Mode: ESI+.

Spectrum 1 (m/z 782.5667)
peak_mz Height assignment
60.0817 6 C3H10N+
71.0738 6
86.0972 44 C5H12N+
125.0003 21
146.9822 14 C2H5NaO4P+
184.0739 100
599.5018 6
723.4944 6
782.5684 7 precursor
-> Composition C42H82NNaO8P+; not identified further. (p = 0.95). It comes off at 4.7 min.

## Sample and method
Species: Mus musculus
Instrument: Q Exactive Plus
Material: lung tissue
Method: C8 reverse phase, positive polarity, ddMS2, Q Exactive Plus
Health: healthy
Extract: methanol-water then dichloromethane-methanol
Latitude and longitude as deposited: 35.19 N, 97.44 W
Treatment: uninfected control
Title: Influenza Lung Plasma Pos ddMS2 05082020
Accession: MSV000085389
